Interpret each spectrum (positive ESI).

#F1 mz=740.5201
55.0550/81 "C4H7+"
57.0706/190 "C4H9+"
67.0548/223 "C5H7+"
69.0704/85 "C5H9+"
71.0861/165 "C5H11+"
79.0548/146 "C6H7+"
81.0704/215 "C6H9+"
83.0860/64 "C6H11+"
85.1016/81 "C6H13+"
91.0546/242 "C7H7+"
93.0703/121 "C7H9+"
95.0496/23
95.0859/212 "C7H11+"
97.0652/22
97.1016/30
105.0702/134 "C8H9+"
107.0860/45 "C8H11+"
109.1014/74 "C8H13+"
117.0700/49 "C9H9+"
119.0857/111 "C9H11+"
121.1011/32
123.1169/22
129.0699/21
131.0856/43 "C10H11+"
133.1013/51 "C10H13+"
147.1170/24
203.1794/42 "C15H23+"
239.2376/21
269.2254/21
282.2796/26
313.2732/348 "C19H37O3+"
330.2786/39
599.5027/1000 "C39H67O4+"
Result: phosphatidylethanolamine; PE 36:4; C41H74NO8P; [M+H]+. Elutes at 3.8 min.

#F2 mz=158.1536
56.0502/74 "C3H6N+"
57.0705/139 "C4H9+"
58.0658/81 "C3H8N+"
59.0611/39
70.0656/121 "C4H8N+ loss of C5H12O"
72.0814/246 "C4H10N+ loss of C5H10O"
73.0846/59
84.0446/30
84.0812/55 "C5H10N+ loss of C4H10O"
86.0969/159 "C5H12N+ loss of C4H8O"
87.0558/190
88.0759/35 "C4H10NO+ loss of C5H10"
96.0809/29 "C6H10N+ loss of C3H10O"
100.0402/35
100.0753/35 "C5H10NO+ loss of C4H10"
102.0553/42
102.0917/355 "C5H12NO+ loss of C4H8"
112.0754/109
112.1124/149 "C7H14N+ loss of C2H6O"
113.0599/27
113.1078/45
114.0916/355 "C6H12NO+ loss of C3H8"
114.1108/104
158.1538/1000 "C9H20NO+ (precursor)"
Result: Ion formula C9H20NO+; adduct and structure open. (p = 0.96). Elutes at 3.7 min.

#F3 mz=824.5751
60.0815/59 "C3H10N+"
71.0735/39
86.0969/336 "C5H12N+"
98.9845/35
104.1073/31
125.0000/224 "C2H6O4P+"
184.0733/1000 "C5H15NO4P+"
824.5804/39 "C46H83NO9P+ (precursor)"
Result: Lipid PC 38:5;O (C46H82NO9P, [M+H]+); chains and positions are not fixed. (p = 0.94). Elutes at 3.7 min.

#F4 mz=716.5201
55.0550/95 "C4H7+"
57.0706/169 "C4H9+"
63.9454/50
67.0549/304 "C5H7+"
69.0705/107 "C5H9+"
71.0862/116 "C5H11+"
79.0547/75 "C6H7+"
81.0704/299 "C6H9+"
83.0860/78 "C6H11+"
85.1016/67 "C6H13+"
91.0547/31
93.0703/71 "C7H9+"
95.0859/260 "C7H11+"
97.1015/33
105.0703/25
107.0860/32
109.1015/96 "C8H13+"
121.1013/34
123.1169/30
184.0731/29
264.2682/57 "C18H34N+"
306.2785/34
575.5030/1000 "C37H67O4+"
Result: [M+H]+ of PE 34:2, C39H74NO8P (rule-based lipid annotation). Only the total of carbons and double bonds is known. Elutes at 3.7 min.

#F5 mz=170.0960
55.0548/7
59.0611/11
60.0449/5
65.0391/12 "C5H5+"
69.0705/5
69.9969/10
72.0812/10
83.0606/7
84.0447/5
92.0499/142 "C6H6N+ loss of C6H6"
93.0577/201 "C6H7N+•"
98.0715/28
124.0759/7
124.0871/16
124.1124/8
125.1151/10
128.9506/8
143.0854/5
152.0610/5
153.0699/13 "C12H9+ loss of NH3"
170.0963/1000 "C12H12N+ (precursor)"
Result: Ion formula C12H12N+; adduct and structure open. (p = 1.00). Elutes at 3.7 min.

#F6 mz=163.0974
52.0657/25
54.0346/743 "C3H4N+"
56.0500/28
67.0446/22
77.9136/23
79.0545/22
81.0453/645 "C4H5N2+ loss of C4H6N2"
82.0531/688
83.0607/39 "C4H7N2+ loss of C4H4N2"
95.0496/34
95.0606/90 "C5H7N2+ loss of C3H4N2"
98.0716/28
99.0556/30
105.0338/190
107.0856/56
120.0555/47 "C6H6N3+ loss of C2H5N"
121.0632/43
121.0763/42 "C7H9N2+ loss of CH2N2"
121.1012/33
122.0715/885 "C6H8N3+ loss of C2H3N"
123.0792/500 "C6H9N3+•"
136.0870/222 "C7H10N3+ loss of HCN"
140.0818/324
163.0978/1000 "C8H11N4+ (precursor)"
Result: Ion formula C8H11N4+; adduct and structure open. (p = 1.00). Elutes at 3.6 min.

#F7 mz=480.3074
55.0550/158 "C4H7+"
57.0343/63 "C3H5O+"
62.0606/125 "C2H8NO+"
67.0549/111 "C5H7+"
69.0704/220 "C5H9+"
81.0705/148 "C6H9+"
83.0862/171 "C6H11+"
85.1014/50 "C6H13+"
95.0859/102 "C7H11+"
97.1018/103 "C7H13+"
107.0859/62 "C8H11+"
109.1014/70 "C8H13+"
121.1020/55 "C9H13+"
135.1166/78 "C10H15+"
260.1276/46
339.2888/1000 "C21H39O3+"
Result: LPE 18:1, C23H46NO7P, [M+H]+; lysophosphatidylethanolamine by its class-specific fragments. Elutes at 3.7 min.

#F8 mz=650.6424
55.0549/55 "C4H7+"
56.0502/59 "C3H6N+"
57.0707/38
60.0451/21
60.0815/59
67.0549/81 "C5H7+"
69.0705/43 "C5H9+"
70.0657/29
71.0736/46
71.0862/21
79.0547/60 "C6H7+"
81.0703/92 "C6H9+"
82.0656/195 "C5H8N+"
83.0860/35
86.0969/291
91.0547/50 "C7H7+"
93.0703/56 "C7H9+"
95.0860/47 "C7H11+"
96.0813/33
97.1015/25
98.9849/25
104.1072/25
107.0862/29
109.1017/35
121.1017/21
125.0001/181
135.1171/20
184.0733/987
252.2681/66 "C17H34N+"
264.2394/33
264.2470/20
264.2682/1000 "C18H34N+"
264.2979/22
282.2789/102 "C18H36NO+"
614.6212/24
632.6329/104 "C42H82NO2+ loss of H2O"
Result: Cer 18:1;O2/24:0, C42H83NO3, [M+H]+; ceramide by its class-specific fragments. Elutes at 3.7 min.

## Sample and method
Sample origin: Golden Syrian hamster
Mass spectrometer: Q Exactive Plus
Preparation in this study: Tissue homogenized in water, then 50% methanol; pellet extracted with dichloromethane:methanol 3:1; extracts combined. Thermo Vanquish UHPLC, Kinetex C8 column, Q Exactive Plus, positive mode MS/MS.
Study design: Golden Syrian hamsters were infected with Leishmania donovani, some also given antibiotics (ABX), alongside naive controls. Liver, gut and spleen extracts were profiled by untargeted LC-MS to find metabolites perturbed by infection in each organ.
This injection: method: C8 column, positive mode, Q Exactive Plus; health: infected with Leishmania donovani; material: gut; treatment: no antibiotics
Project: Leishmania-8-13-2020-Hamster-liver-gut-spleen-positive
